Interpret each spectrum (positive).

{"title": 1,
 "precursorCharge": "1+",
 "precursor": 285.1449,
 "peak_list": [[197.0926, 999, "C9H13N2O3+ loss of C4H8O2"], [241.0820, 753, "C10H13N2O5+ loss of C3H8"], [285.1445, 458, "precursor"], [226.1313, 267], [270.1212, 225], [239.1021, 112, "C11H15N2O4+ loss of C2H6O"], [138.0557, 111, "C7H8NO2+ loss of C6H13NO3"], [195.0775, 106], [198.0953, 101], [195.1126, 85, "C10H15N2O2+ loss of C3H6O3"], [224.1165, 84], [225.1234, 78], [242.0852, 77], [179.0824, 69, "C9H11N2O2+ loss of C4H10O3"], [193.0978, 59], [149.0713, 59], [223.0718, 52], [211.1084, 45], [161.0717, 41]]}
Annotation: C13H20N2O5, [M+H]+: Palythene or an isomer (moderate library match). C1C(=NCC(=O)O)C(OC)=C(NC=CC)CC1(O)CO Alternative with the same formula: CCC=NC1=C(OC)C(=NCC(=O)O)CC(O)(CO)C1. Class: Carboxylic acids and derivatives. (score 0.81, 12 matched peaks). It comes off at 0.5 min.

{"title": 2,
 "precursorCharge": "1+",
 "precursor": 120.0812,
 "peak_list": [[103.0550, 999, "C8H7+ loss of NH3"], [105.0458, 569], [91.0548, 285, "C7H7+ loss of CH3N"], [77.0396, 248, "C6H5+ loss of C2H5N"], [95.0496, 222], [120.0813, 151, "precursor"], [104.0591, 131], [102.0450, 67], [118.0648, 60], [106.0485, 48]]}
Annotation: Composition C8H10N+; not identified further. Confidence 1.00. It comes off at 0.5 min.

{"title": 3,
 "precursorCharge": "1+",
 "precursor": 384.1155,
 "peak_list": [[252.0729, 999], [162.0762, 166, "C6H12NO4+"], [234.0624, 114], [136.0628, 101, "C5H6N5+ protonated adenine"], [188.0565, 98], [192.0510, 90, "C6H10NO6+ loss of C8H8N4O2"], [253.0748, 86], [206.0686, 77]]}
Annotation: [M+H]+ of S-N6-succinyladenosine (C14H17N5O8); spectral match. O=C(O)CC(Nc1ncnc2c1ncn2C1OC(CO)C(O)C1O)C(=O)O. Belongs to Nucleosides, nucleotides, and analogues / Purine nucleosides. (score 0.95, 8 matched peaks). It comes off at 0.7 min.

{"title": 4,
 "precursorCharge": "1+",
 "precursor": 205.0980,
 "peak_list": [[146.0610, 999, "C9H8NO+ loss of C2H5NO"], [118.0657, 851, "C8H8N+ loss of C3H5NO2"], [143.0734, 492], [144.0807, 470, "C10H10N+ loss of CH3NO2"], [132.0814, 324, "C9H10N+ loss of C2H3NO2"], [142.0662, 228, "C10H8N+ loss of CH5NO2"], [170.0592, 208], [159.0912, 196], [188.0714, 166, "C11H10NO2+ loss of NH3"], [130.0650, 156, "C9H8N+ indolylmethyl (quinolinium)"], [115.0550, 155, "C9H7+ loss of C2H6N2O2"], [117.0604, 97], [147.0637, 85], [91.0538, 50, "C7H7+ loss of C4H6N2O2"], [119.0687, 50], [155.0612, 46], [145.0856, 46]]}
Annotation: [M+H]+ of Tryptophan (C11H12N2O2); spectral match. NC(Cc1c[nH]c2ccccc12)C(=O)O. (Organoheterocyclic compounds > Indoles and derivatives). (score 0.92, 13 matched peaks). It comes off at 0.9 min.

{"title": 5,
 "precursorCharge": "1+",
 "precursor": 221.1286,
 "peak_list": [[120.0807, 999, "C8H10N+ loss of C4H7NO2"], [103.0554, 160, "C8H7+ loss of C4H10N2O2"], [130.0863, 144, "C6H12NO2+ loss of C6H5N"], [84.0811, 68, "C5H10N+ loss of C7H7NO2"], [121.0824, 55]]}
Annotation: Likely formula C12H16N2O2 ([M+H]+, ion C12H17N2O2+). Class: Carboxylic acids and derivatives. Confidence 0.94. It comes off at 1.9 min.

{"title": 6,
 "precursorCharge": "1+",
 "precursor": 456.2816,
 "peak_list": [[173.0925, 999, "C7H13N2O3+"], [213.1591, 335], [185.1653, 297, "C10H21N2O+"], [244.1302, 184, "C10H18N3O4+"], [86.0987, 116], [214.1650, 90], [215.1405, 79, "C10H19N2O3+"], [141.1010, 79], [102.0554, 71, "C4H8NO2+"], [110.0750, 62], [169.0961, 58], [136.0826, 50], [284.1789, 50], [201.1244, 45, "C9H17N2O3+"], [355.2004, 45, "C16H27N4O5+ loss of C5H11NO"], [143.1189, 43, "C7H15N2O+"]]}
Annotation: Likely formula C21H37N5O6 ([M+H]+, ion C21H38N5O6+). Class: Polypeptides. Confidence 0.94. It comes off at 2.3 min.

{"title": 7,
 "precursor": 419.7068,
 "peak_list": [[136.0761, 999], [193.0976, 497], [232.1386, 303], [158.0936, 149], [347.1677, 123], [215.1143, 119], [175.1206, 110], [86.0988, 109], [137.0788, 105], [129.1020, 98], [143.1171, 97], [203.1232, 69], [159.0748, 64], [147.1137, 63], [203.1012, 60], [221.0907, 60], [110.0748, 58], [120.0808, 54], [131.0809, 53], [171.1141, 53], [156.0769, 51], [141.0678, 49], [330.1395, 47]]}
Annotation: Not annotated. It comes off at 2.9 min.

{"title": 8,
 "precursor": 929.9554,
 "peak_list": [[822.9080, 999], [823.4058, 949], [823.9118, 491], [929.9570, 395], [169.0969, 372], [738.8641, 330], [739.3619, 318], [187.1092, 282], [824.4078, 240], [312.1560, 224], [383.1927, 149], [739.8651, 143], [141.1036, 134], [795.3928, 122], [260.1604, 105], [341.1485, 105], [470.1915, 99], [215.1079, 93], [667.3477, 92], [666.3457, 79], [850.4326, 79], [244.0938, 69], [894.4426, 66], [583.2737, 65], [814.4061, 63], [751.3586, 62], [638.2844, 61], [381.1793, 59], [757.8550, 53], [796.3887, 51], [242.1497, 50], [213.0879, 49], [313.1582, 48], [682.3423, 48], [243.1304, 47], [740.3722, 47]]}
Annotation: Not annotated. It comes off at 4.2 min.

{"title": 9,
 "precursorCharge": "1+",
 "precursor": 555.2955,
 "peak_list": [[475.3393, 999, "C27H48NaO5+ loss of SO3"], [457.3308, 260, "C27H46NaO4+ loss of H2O4S"], [476.3430, 246], [458.3292, 90], [439.3200, 48], [477.3452, 48], [399.3263, 47, "C25H44NaO2+ loss of C2H4O6S"], [400.3315, 45], [401.3332, 41]]}
Annotation: Likely formula C27H48O8S ([M+Na]+, ion C27H48NaO8S+). Class: Steroids and steroid derivatives. Confidence 1.00. It comes off at 5.5 min.

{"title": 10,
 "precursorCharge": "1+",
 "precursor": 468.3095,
 "peak_list": [[184.0741, 999, "C5H15NO4P+"], [104.1079, 265, "C5H14NO+"], [468.3114, 159, "precursor"], [125.0004, 81, "C2H6O4P+"], [185.0770, 76], [285.2441, 76, "C17H33O3+ loss of C5H14NO4P"]]}
Annotation: Level 3: LPC 14:0 | C22H46NO7P | [M+H]+. It comes off at 6.5 min.

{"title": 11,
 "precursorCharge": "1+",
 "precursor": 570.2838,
 "peak_list": [[385.2751, 999], [386.2780, 254], [131.0871, 104, "C10H11+"], [119.0869, 80, "C9H11+"], [93.0701, 76, "C7H9+"], [105.0708, 67, "C8H9+"], [133.1019, 64, "C10H13+"], [145.1015, 50, "C11H13+"], [95.0862, 50, "C7H11+"], [107.0856, 47, "C8H11+"], [121.1027, 46, "C9H13+"], [91.0548, 46, "C7H7+"]]}
Annotation: Lipid LPS 22:6 (C28H44NO9P, [M+H]+), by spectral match. Double-bond position and branching are not determined. (lysophosphatidylserine). It comes off at 6.7 min.

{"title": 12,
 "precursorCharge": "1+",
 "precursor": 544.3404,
 "peak_list": [[184.0739, 999, "C5H15NO4P+"], [505.2324, 171], [503.1841, 115], [521.2006, 79], [544.3415, 51, "precursor"], [185.0776, 49], [367.1944, 47]]}
Annotation: Level 3: LPC 20:4 | C28H50NO7P | [M+H]+. The chain is known only by its carbons and double bonds. It comes off at 6.8 min.

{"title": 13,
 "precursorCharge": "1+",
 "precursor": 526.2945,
 "peak_list": [[385.2749, 999, "C25H37O3+ loss of C2H8NO4P"], [386.2785, 315], [354.2805, 252], [131.0859, 156, "C10H11+"], [119.0856, 141, "C9H11+"], [105.0713, 113, "C8H9+"], [133.1008, 95, "C10H13+"], [145.1019, 93, "C11H13+"], [98.9854, 92, "H4O4P+"], [117.0706, 81, "C9H9+"], [93.0710, 80, "C7H9+"], [355.2822, 79], [91.0559, 75, "C7H7+"], [107.0857, 75, "C8H11+"], [129.0700, 69, "C10H9+"], [173.0215, 66, "C3H10O6P+"], [143.0852, 66, "C11H11+"], [157.1017, 65, "C12H13+"], [216.0654, 64], [147.1178, 64, "C11H15+"], [171.1180, 62, "C13H15+"], [159.1168, 61, "C12H15+"], [155.0115, 53, "C3H8O5P+"], [121.1015, 53, "C9H13+"], [185.1326, 49, "C14H17+"], [81.0706, 48, "C6H9+"], [173.1330, 43, "C13H17+"], [161.1336, 41, "C12H17+"], [142.0254, 40]]}
Annotation: Lipid: LPE 22:6 (C27H44NO7P, [M+H]+). It comes off at 6.8 min.

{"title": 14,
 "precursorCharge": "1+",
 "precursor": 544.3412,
 "peak_list": [[184.0741, 999, "C5H15NO4P+"], [104.1081, 217, "C5H14NO+"], [544.3399, 204, "precursor"], [125.0006, 80, "C2H6O4P+"], [185.0764, 60], [526.3293, 47, "C28H49NO6P+ loss of H2O"]]}
Annotation: LPC 20:4, C28H50NO7P, [M+H]+; lysophosphatidylcholine by its class-specific fragments. The chain is known only by its carbons and double bonds. It comes off at 6.9 min.

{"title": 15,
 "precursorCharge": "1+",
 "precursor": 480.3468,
 "peak_list": [[184.0742, 999, "C5H15NO4P+"], [104.1078, 997, "C5H14NO+"], [480.3483, 754, "precursor"], [125.0013, 338, "C2H6O4P+"], [86.0982, 148, "C5H12N+"], [185.0767, 65], [105.1108, 61]]}
Annotation: Composition C24H51NO6P+; not identified further. Class: Glycerophospholipids. Confidence 1.00. It comes off at 6.9 min.

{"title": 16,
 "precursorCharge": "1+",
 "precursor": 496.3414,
 "peak_list": [[184.0744, 999, "C5H15NO4P+"], [104.1080, 221, "C5H14NO+"], [496.3414, 177, "precursor"], [125.0006, 76, "C2H6O4P+"], [185.0775, 65], [313.2753, 52, "C19H37O3+ loss of C5H14NO4P"], [86.0977, 44, "C5H12N+"], [478.3315, 42, "C24H49NO6P+ loss of H2O"]]}
Annotation: Fragments are those of a lysophosphatidylcholine. Mass fits LPC 16:0, C24H50NO7P, as [M+H]+. The spectrum gives chain length, not branching or attachment site. It comes off at 7.0 min.

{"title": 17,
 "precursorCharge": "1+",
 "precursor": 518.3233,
 "peak_list": [[459.2502, 999, "C21H41NaO7P+ loss of C3H9N"], [184.0742, 389], [104.1082, 359, "C5H14NO+"], [460.2536, 259], [313.2753, 236, "C19H37O3+"], [146.9817, 186, "C2H5NaO4P+"], [518.3224, 168], [478.3307, 70], [314.2770, 56], [86.0977, 43, "C5H12N+"], [461.2591, 40]]}
Annotation: [M+Na]+ of C24H50NO7P. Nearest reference: LPC 16:0; the fit is partial. Branching and the place of the chain on the backbone are not determined. Class: lysophosphatidylcholine. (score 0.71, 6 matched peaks). It comes off at 7.0 min.

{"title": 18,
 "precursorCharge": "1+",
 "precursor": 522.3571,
 "peak_list": [[184.0742, 999, "C5H15NO4P+"], [152.0569, 335], [104.1083, 236, "C5H14NO+"], [522.3538, 162, "precursor"], [86.0971, 70, "C5H12N+"], [124.9992, 69, "C2H6O4P+"], [185.0761, 65], [339.2939, 50], [504.3436, 42, "C26H51NO6P+ loss of H2O"]]}
Annotation: Lipid: LPC 18:1 (C26H52NO7P, [M+H]+). It comes off at 7.3 min.

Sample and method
Source given for the study: food metagenome
Mass spectrometer: maXis
Preparation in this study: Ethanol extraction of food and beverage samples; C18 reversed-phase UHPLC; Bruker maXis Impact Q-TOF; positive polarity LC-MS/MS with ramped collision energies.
Material: food and beverage
Extract: ethanol
Method: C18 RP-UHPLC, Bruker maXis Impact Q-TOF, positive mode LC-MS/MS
Study: Global Foodomics dataset 3500
